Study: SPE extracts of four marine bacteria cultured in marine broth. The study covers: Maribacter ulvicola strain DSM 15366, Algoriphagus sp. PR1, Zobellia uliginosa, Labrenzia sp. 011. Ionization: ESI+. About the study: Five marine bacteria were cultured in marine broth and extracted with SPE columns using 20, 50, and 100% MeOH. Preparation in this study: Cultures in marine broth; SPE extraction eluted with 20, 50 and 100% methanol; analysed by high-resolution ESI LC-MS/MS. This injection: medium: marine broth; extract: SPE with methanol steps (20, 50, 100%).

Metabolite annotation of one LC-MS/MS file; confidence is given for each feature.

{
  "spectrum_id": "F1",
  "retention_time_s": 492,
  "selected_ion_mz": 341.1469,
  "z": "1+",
  "ms2": [[69.0704,0.04,"C5H9+"],[70.0657,0.03],[84.0812,0.03,"C5H10N+"],[97.0540,0.02],[105.0706,0.02],[126.0913,0.15,"C7H12NO+"],[154.0858,0.13,"C8H12NO2+"],[162.0218,0.02],[176.0680,0.68,"C8H11NNaO2+"],[177.0713,0.02],[188.0682,0.17,"C9H11NNaO2+"],[194.0796,0.05,"C8H13NNaO3+"],[197.0554,0.43,"C8H9N2O4+"],[198.0578,0.08],[221.1286,0.03],[237.0325,0.02],[253.9938,0.08],[256.3149,0.02],[295.0197,0.07],[305.1387,0.02],[323.1377,0.03],[341.1466,1.00,"C17H22N2NaO4+ (precursor)"]]
}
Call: Composition C17H22N2NaO4+; not identified further. Another ion of the same compound would help confirm this. Confidence 0.92.

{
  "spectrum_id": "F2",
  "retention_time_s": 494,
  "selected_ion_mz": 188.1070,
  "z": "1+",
  "ms2": [[105.0702,0.14,"C8H9+"],[118.0653,0.13,"C8H8N+"],[142.0654,0.02],[144.0807,0.16,"C10H10N+"],[146.0599,1.00,"C9H8NO+"],[147.0641,0.04],[147.0912,0.02],[160.0758,0.02],[160.1120,0.07,"C11H14N+"],[165.9816,0.02],[166.0289,0.02],[170.0598,0.13],[173.0834,0.02],[188.1068,0.77,"C12H14NO+ (precursor)"]]
}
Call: Composition C12H14NO+; not identified further. Confidence 0.99.

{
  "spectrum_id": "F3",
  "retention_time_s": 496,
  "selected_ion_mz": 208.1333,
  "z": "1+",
  "ms2": [[55.0552,0.01],[57.0707,0.01],[59.0500,0.02],[84.9602,0.39],[89.0602,0.08],[102.9706,0.08],[105.0703,0.01],[106.0737,0.02],[120.9808,0.02],[124.1030,0.01],[125.9860,0.13],[135.0804,1.00,"C9H11O+"],[136.0839,0.04],[143.9966,0.18],[152.1071,0.13,"C9H14NO+"],[162.0074,0.04],[162.0916,0.02],[166.0852,0.01],[166.1118,0.01],[167.0126,0.09],[168.0652,0.09],[174.9843,0.01],[181.1343,0.02],[184.9691,0.02],[185.9871,0.02],[190.0862,0.01],[208.1327,0.13,"C12H18NO2+ (precursor)"]]
}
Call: Composition C12H18NO2+; not identified further. Confidence 0.99.

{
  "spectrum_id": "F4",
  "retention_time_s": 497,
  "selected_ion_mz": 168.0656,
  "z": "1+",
  "ms2": [[81.0340,0.02,"C5H5O+"],[84.9602,0.01],[89.0601,0.08],[107.0859,0.01],[109.0286,0.10,"C6H5O2+"],[122.0604,0.02,"C7H8NO+"],[126.0550,0.02,"C6H8NO2+"],[126.9723,0.02],[127.0391,0.11,"C6H7O3+"],[133.0860,0.01],[139.1230,0.03],[140.0707,0.01,"C7H10NO2+"],[140.9513,0.01],[144.9824,0.01],[150.0549,0.13,"C8H8NO2+"],[151.0965,0.06],[168.0654,1.00,"C8H10NO3+ (precursor)"]]
}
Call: Composition C8H10NO3+; not identified further. Confidence 1.00.

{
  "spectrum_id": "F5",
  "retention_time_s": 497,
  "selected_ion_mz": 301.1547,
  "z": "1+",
  "ms2": [[69.0707,0.08,"C5H9+"],[84.0561,0.11],[86.0968,0.04,"C5H12N+"],[88.0397,0.08,"C3H6NO2+"],[100.0397,0.36,"C4H6NO2+"],[120.0811,0.11,"C8H10N+"],[130.0653,0.10,"C9H8N+"],[159.0918,0.04,"C10H11N2+"],[188.1070,0.12,"C12H14NO+"],[200.1075,0.08,"C13H14NO+"],[202.1228,0.10,"C13H16NO+"],[212.1068,0.08,"C14H14NO+"],[214.1223,0.41,"C14H16NO+"],[228.1385,0.08,"C15H18NO+"],[237.0269,0.04],[238.0353,0.21],[239.0388,0.08],[240.2320,0.09],[255.1212,0.04],[255.1489,1.00,"C16H19N2O+"],[256.1534,0.15],[259.1436,0.04],[260.1034,0.32],[261.1598,0.14],[282.0249,0.14],[283.0270,0.08],[284.0915,0.50],[301.1538,0.66,"C17H21N2O3+ (precursor)"]]
}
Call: C17H21N2O3+; most likely C17H20N2O3 as [M+H]+. No structure assigned. Confidence 0.94.

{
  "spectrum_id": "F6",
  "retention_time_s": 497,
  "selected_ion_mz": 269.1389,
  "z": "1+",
  "ms2": [[69.0705,0.05,"C5H9+"],[70.0659,0.01],[73.0288,0.01],[84.0563,0.02],[86.0969,0.06],[121.1010,0.02],[130.8691,0.01],[135.1165,0.01],[139.1114,0.02],[142.9229,0.01],[149.1321,0.11,"C11H17+"],[150.1357,0.01],[153.0545,0.02],[167.0708,0.02],[177.1273,0.02],[188.0709,0.01],[207.0683,0.02],[223.1325,0.23,"C13H19O3+"],[224.1361,0.02],[227.1187,0.02],[227.1387,0.02],[227.1761,0.06],[228.1024,0.02],[242.1162,0.03],[251.1275,1.00,"C14H19O4+"],[252.1324,0.12],[269.1353,0.23,"C14H21O5+ (precursor)"]]
}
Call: Tentative composition C14H21O5+. Confidence 0.83.

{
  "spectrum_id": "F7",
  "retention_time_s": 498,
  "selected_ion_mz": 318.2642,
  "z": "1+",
  "ms2": [[62.0608,0.05,"C2H8NO+"],[69.0705,0.02],[74.0605,0.01],[81.0706,0.02],[83.0858,0.01],[95.0860,0.03],[97.1015,0.02],[100.0758,0.01],[109.1013,0.02],[122.0272,0.03],[132.0655,0.02],[137.1324,0.02],[160.0427,0.01],[162.1274,0.01],[178.0613,0.04],[205.0721,0.01],[206.0560,0.07],[240.2320,0.89,"C15H30NO+"],[241.2354,0.08],[246.0931,0.01],[257.2303,0.01],[258.2427,0.42,"C15H32NO2+"],[259.2462,0.04],[273.1345,0.25],[277.1411,0.04],[300.2531,0.36,"C17H34NO3+"],[301.2572,0.04],[318.2636,1.00,"C17H36NO4+ (precursor)"]]
}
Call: C17H36NO4+; most likely C17H35NO4 as [M+H]+. No structure assigned. Confidence 0.80.
Structure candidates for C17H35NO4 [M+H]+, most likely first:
- 2-(hydroxymethyl)-2-undecylpiperidine-3,4,5-triol, CCCCCCCCCCCC1(CO)NCC(O)C(O)C1O, p=0.09
- 3-[2-hydroxydodecyl(2-hydroxyethyl)amino]propanoic acid, CCCCCCCCCCC(O)CN(CCO)CCC(=O)O, p=0.07
- [13-amino-14-hydroxy-13-(hydroxymethyl)tetradecyl] acetate, CC(=O)OCCCCCCCCCCCCC(N)(CO)CO, p=0.04
- none of these, p=0.80

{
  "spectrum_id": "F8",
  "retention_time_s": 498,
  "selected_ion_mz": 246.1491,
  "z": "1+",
  "ms2": [[67.0549,0.04,"C5H7+"],[69.0706,0.85,"C5H9+"],[70.0658,0.14,"C4H8N+"],[95.0860,0.32,"C7H11+"],[118.0656,0.05,"C8H8N+"],[120.0809,0.11,"C8H10N+"],[121.0650,0.05,"C8H9O+"],[123.0806,0.78,"C8H11O+"],[124.0843,0.04],[130.0654,0.05,"C9H8N+"],[132.0808,0.29,"C9H10N+"],[144.0810,0.05,"C10H10N+"],[159.0682,0.04],[160.0756,1.00,"C10H10NO+"],[161.0793,0.05],[172.0757,0.23,"C11H10NO+"],[176.9722,0.08],[178.0867,0.07,"C10H12NO2+"],[186.1281,0.07,"C13H16N+"],[188.1075,0.02],[200.0707,0.07],[200.1070,0.14,"C13H14NO+"],[200.1432,0.28,"C14H18N+"],[201.1456,0.02],[205.0970,0.02],[217.1349,0.02],[228.1378,0.13,"C15H18NO+"],[246.1492,0.40,"C15H20NO2+ (precursor)"]]
}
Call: Composition C15H20NO2+; not identified further. Confidence 1.00.

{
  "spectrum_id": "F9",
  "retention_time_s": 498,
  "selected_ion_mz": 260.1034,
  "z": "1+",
  "ms2": [[68.9721,0.01],[69.0703,0.01],[75.9539,0.01],[86.0967,0.01],[105.0703,0.01],[120.0808,0.05,"C8H10N+"],[133.0655,0.01],[135.0809,0.03,"C9H11O+"],[159.0916,0.26,"C10H11N2+"],[160.0956,0.01],[160.1118,0.01],[162.0775,0.01],[162.1276,0.01],[166.0861,0.01],[172.1125,0.01,"C12H14N+"],[175.0870,0.02,"C10H11N2O+"],[187.0864,0.01],[198.1274,0.03],[199.1329,0.01],[203.0811,0.01,"C11H11N2O2+"],[214.0976,0.09,"C12H12N3O+"],[214.1227,0.05],[218.1173,0.02],[241.1332,0.01],[242.1172,0.01],[260.1030,1.00,"C13H14N3O3+ (precursor)"]]
}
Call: Tentative composition C13H14N3O3+. Confidence 0.87.

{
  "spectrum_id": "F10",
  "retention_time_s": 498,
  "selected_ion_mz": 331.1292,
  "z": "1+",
  "ms2": [[69.0706,0.19,"C5H9+"],[70.8834,0.03],[146.0603,0.07,"C9H8NO+"],[188.0714,0.06,"C11H10NO2+"],[198.1278,0.06,"C14H16N+"],[199.1317,0.11],[200.1076,0.03],[200.1440,0.08,"C14H18N+"],[214.1217,0.13,"C14H16NO+"],[227.1174,0.23,"C14H15N2O+"],[243.1490,0.06,"C15H19N2O+"],[253.0970,0.47,"C15H13N2O2+"],[254.2475,0.35],[256.1329,0.64,"C16H18NO2+"],[257.1365,0.08],[267.1134,0.10,"C16H15N2O2+"],[269.1276,0.11,"C16H17N2O2+"],[271.1077,0.30,"C15H15N2O3+"],[285.1251,0.03],[291.1195,0.04],[295.1071,1.00,"C17H15N2O3+"],[296.1095,0.11],[312.2527,0.03],[313.1179,0.95,"C17H17N2O4+"],[313.1480,0.03],[314.1221,0.07],[314.2688,0.49],[331.1291,0.16,"C17H19N2O5+ (precursor)"]]
}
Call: C17H19N2O5+; most likely C17H18N2O5 as [M+H]+. No structure assigned. Confidence 0.72.

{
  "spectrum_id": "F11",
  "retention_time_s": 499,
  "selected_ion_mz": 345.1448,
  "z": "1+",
  "ms2": [[69.0706,0.10,"C5H9+"],[84.0812,0.03],[88.0220,0.09],[114.0552,0.19,"C5H8NO2+"],[146.0601,0.07,"C9H8NO+"],[164.0702,0.06,"C9H10NO2+"],[177.0550,0.03],[185.0715,0.06,"C11H9N2O+"],[194.0603,0.14,"C13H8NO+"],[194.9409,0.08],[198.1273,0.10,"C14H16N+"],[200.1072,0.09,"C13H14NO+"],[200.1438,0.09,"C14H18N+"],[214.1227,0.10,"C14H16NO+"],[215.1183,0.06,"C13H15N2O+"],[226.1227,0.07,"C15H16NO+"],[240.0655,0.45,"C14H10NO3+"],[253.1332,0.40,"C16H17N2O+"],[256.1328,0.33,"C16H18NO2+"],[257.1363,0.03],[258.0760,1.00,"C14H12NO4+"],[259.0793,0.06],[271.1447,0.07,"C16H19N2O2+"],[281.1287,0.12,"C17H17N2O2+"],[299.1380,0.35,"C17H19N2O3+"],[327.0793,0.06],[327.1356,0.14,"C18H19N2O4+"],[345.1425,0.22,"C18H21N2O5+ (precursor)"]]
}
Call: Formula C18H20N2O5 ([M+H]+), rings plus double bonds: 10. No structure assigned.

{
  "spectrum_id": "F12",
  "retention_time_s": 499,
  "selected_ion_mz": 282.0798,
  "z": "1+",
  "ms2": [[84.0562,0.09],[85.0531,0.01],[85.0594,0.02],[86.0606,0.02],[117.0699,0.01,"C9H9+"],[120.0479,0.02,"C4H10NOS+"],[128.0457,0.01],[145.0647,0.09,"C10H9O+"],[146.0678,0.01],[181.0191,0.01],[182.0275,0.02,"C8H8NO2S+"],[188.0162,0.02,"C10H6NOS+"],[194.0271,0.12,"C9H8NO2S+"],[195.0305,0.01],[204.0477,0.02,"C11H10NOS+"],[208.0424,0.01,"C10H10NO2S+"],[218.0633,0.01,"C12H12NOS+"],[220.0426,0.14,"C11H10NO2S+"],[221.0463,0.01],[236.0733,0.03,"C12H14NO2S+"],[242.1172,0.01],[246.0583,0.03,"C13H12NO2S+"],[264.0688,0.11,"C13H14NO3S+"],[264.2069,0.03],[265.0717,0.01],[282.0793,1.00,"C13H16NO4S+ (precursor)"]]
}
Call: Composition C13H16NO4S+; not identified further. Confidence 0.91.
